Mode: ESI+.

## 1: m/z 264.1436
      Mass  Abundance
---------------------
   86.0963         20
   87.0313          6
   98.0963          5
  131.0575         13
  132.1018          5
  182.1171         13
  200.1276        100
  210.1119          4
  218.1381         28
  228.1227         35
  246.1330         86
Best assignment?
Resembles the [M+H]+ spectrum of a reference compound (CC(C)CC(NC(C=O)C(O)C(O)C(O)CO)C(=O)O, m/z 294.1547); the precursor differs by -CH2O. 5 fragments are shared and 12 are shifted. Ion C11H22NO6+, neutral C11H21NO6. The scaffold is a hypothesis. It comes off at 0.5 min.
Peak formulas, by exact mass: m/z 86.0963 C5H12N+ (C6H10O6 lost) | m/z 98.0963 C6H12N+ (C5H10O6 lost) | m/z 132.1018 C6H14NO2+ (C5H8O4 lost) | m/z 182.1171 C10H16NO2+ (CH6O4 lost) | m/z 200.1276 C10H18NO3+ (CH2O2 + H2O lost) | m/z 210.1119 C11H16NO3+ (3 H2O lost) | m/z 218.1381 C10H20NO4+ (CH2O2 lost) | m/z 228.1227 C11H18NO4+ (2 H2O lost) | m/z 246.1330 C11H20NO5+ (H2O lost)

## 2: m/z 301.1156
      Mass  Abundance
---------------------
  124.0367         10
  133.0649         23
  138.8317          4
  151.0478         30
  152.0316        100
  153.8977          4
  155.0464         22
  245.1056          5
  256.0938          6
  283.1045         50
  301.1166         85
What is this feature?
Likely formula C14H18N2O4 ([M+Na]+, ion C14H18N2NaO4+). Likely class: Carboxylic acids and derivatives. It comes off at 1.3 min.
Peak formulas, by exact mass: m/z 124.0367 C4H7NNaO2+ (C10H11NO2 lost) | m/z 133.0649 C9H9O+ (C5H9N2NaO3 lost) | m/z 151.0478 C5H8N2NaO2+ (C9H10O2 lost) | m/z 152.0316 C5H7NNaO3+ (C9H11NO lost) | m/z 155.0464 C9H8NaO+ (C5H10N2O3 lost) | m/z 256.0938 C13H15NNaO3+ (CH3NO lost) | m/z 283.1045 C14H16N2NaO3+ (H2O lost) | m/z 301.1166 C14H18N2NaO4+ (precursor)
Structure candidates for C14H18N2O4 [M+Na]+, most likely first: 9% NC(=O)CCC(NCC=Cc1ccc(O)cc1)C(=O)O (in silico) | 4% NC(CCC(=O)NC1c2ccccc2CC1O)C(=O)O (in silico) | 87% other

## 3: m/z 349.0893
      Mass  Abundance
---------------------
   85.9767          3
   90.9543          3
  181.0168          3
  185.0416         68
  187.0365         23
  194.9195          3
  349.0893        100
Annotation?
Likely formula C15H18O8 ([M+Na]+, ion C15H18NaO8+). It comes off at 1.7 min.
Peak formulas, by exact mass: m/z 185.0416 C6H10NaO5+ (C9H8O3 lost) | m/z 187.0365 C9H8NaO3+ (C6H10O5 lost) | m/z 349.0893 C15H18NaO8+ (precursor)
Structure candidates for C15H18O8 [M+Na]+, most likely first: 29% O=C(O)C=Cc1ccccc1OC1OC(CO)C(O)C(O)C1O | 7% O=C(C=C(O)c1ccccc1)OC1OC(CO)C(O)C(O)C1O | 6% O=C(O)C=Cc1ccc(OC2OC(CO)C(O)C(O)C2O)cc1 | 4% O=C(C=Cc1ccccc1O)OC1OC(CO)C(O)C(O)C1O | 54% other

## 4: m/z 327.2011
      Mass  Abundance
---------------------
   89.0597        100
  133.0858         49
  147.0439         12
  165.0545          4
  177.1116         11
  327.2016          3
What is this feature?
heptaethylene glycol, OCCOCCOCCOCCOCCOCCOCCO; C14H30O8, [M+H]+. No standard was run. Likely class: Organooxygen compounds. It comes off at 1.8 min.
Peak formulas, by exact mass: m/z 89.0597 C4H9O2+ (*CCOCCO) | m/z 133.0858 C6H13O3+ (*CCOCCOCCO) | m/z 147.0439 C9H7O2+ (C5H24O6 lost) | m/z 165.0545 C9H9O3+ (C5H22O5 lost) | m/z 177.1116 C8H17O4+ (*CCOCCOCCOCCO) | m/z 327.2016 C14H31O8+ (precursor)
Structure candidates for C14H30O8 [M+H]+, most likely first: 96% heptaethylene glycol, OCCOCCOCCOCCOCCOCCOCCO | 4% other

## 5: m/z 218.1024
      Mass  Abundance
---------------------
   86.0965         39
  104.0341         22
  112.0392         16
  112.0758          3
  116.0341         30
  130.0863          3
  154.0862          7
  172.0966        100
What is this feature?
Likely formula C9H15NO5 ([M+H]+, ion C9H16NO5+). Likely class: Carboxylic acids and derivatives. It comes off at 1.9 min.
Peak formulas, by exact mass: m/z 86.0965 C5H12N+ (C4H4O5 lost) | m/z 104.0341 C3H6NO3+ (C6H10O2 lost) | m/z 112.0392 C5H6NO2+ (C4H10O3 lost) | m/z 116.0341 C4H6NO3+ (C5H10O2 lost) | m/z 154.0862 C8H12NO2+ (CH2O2 + H2O lost) | m/z 172.0966 C8H14NO3+ (CH2O2 lost)
Structure candidates for C9H15NO5 [M+H]+, most likely first: 20% 2-[(2-carboxyacetyl)amino]-4-methylpentanoic acid, CC(C)CC(NC(=O)CC(=O)O)C(=O)O (in silico) | 80% other

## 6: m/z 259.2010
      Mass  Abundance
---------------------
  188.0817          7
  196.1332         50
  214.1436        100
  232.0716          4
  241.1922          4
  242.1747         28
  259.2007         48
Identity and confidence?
Ion formula C13H27N2O3+; adduct and structure open. It comes off at 1.9 min.
Peak formulas, by exact mass: m/z 196.1332 C11H18NO2+ (C2H9NO lost) | m/z 214.1436 C11H20NO3+ (C2H7N lost) | m/z 242.1747 C13H24NO3+ (NH3 lost) | m/z 259.2007 C13H27N2O3+ (precursor)

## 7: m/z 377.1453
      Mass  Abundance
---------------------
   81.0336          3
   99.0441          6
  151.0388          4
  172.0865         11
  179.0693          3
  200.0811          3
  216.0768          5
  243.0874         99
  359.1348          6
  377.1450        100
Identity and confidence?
C17H20N4O6, seen as [M+H]+. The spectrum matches Riboflavin, C(O)(Cn1c2nc(=O)[nH]c(=O)c-2nc2cc(C)c(C)cc21)C(O)C(O)CO (MSI level 2). Stereochemistry is not determined. Class: Organoheterocyclic compounds > Pteridines and derivatives. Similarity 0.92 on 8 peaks. It comes off at 2.0 min.
Peak formulas, by exact mass: m/z 81.0336 C5H5O+ | m/z 99.0441 C5H7O2+ | m/z 172.0865 C10H10N3+ | m/z 200.0811 C11H10N3O+ (C6H11NO5 lost) | m/z 216.0768 C11H10N3O2+ (C6H11NO4 lost) | m/z 243.0874 C12H11N4O2+ (*n1c2nc(=O)[nH]c(=O)c-2nc2cc(C)c(C)cc21) | m/z 359.1348 C17H19N4O5+ (H2O lost) | m/z 377.1450 C17H21N4O6+ (precursor)

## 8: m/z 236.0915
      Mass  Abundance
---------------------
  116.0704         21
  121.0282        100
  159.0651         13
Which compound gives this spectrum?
Likely formula C12H13NO4 ([M+H]+, ion C12H14NO4+). It comes off at 2.0 min.
Peak formulas, by exact mass: m/z 116.0704 C5H10NO2+ (C7H4O2 lost) | m/z 121.0282 C7H5O2+ (C5H9NO2 lost) | m/z 159.0651 C7H11O4+ (C5H3N lost)

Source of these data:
Sample origin: Cucumis melo
Acquired on: Q Exactive
Study design: Melon seeds were treated with Bacillus subtilis NCIB 3610 wild type or mutants in extracellular matrix components, and metabolites of 5-day radicles were profiled. The study asks how matrix components change the metabolism of the plant root, compared with untreated seeds.
Preparation in this study: Radicles cut in three sections, extracted with 1 ml methanol, 2 h incubation, centrifuged. Q Exactive with Vanquish UHPLC, C18 Kinetex column, water/acetonitrile with 0.1% formic acid, positive mode data-dependent MS/MS.
Extract: methanol
Material: radicle section (root)
Time: 5 days after seed treatment
Root section: extremo
Treatment: Bacillus subtilis pks mutant
Title: Roots metabolome analysis bacteria
Repository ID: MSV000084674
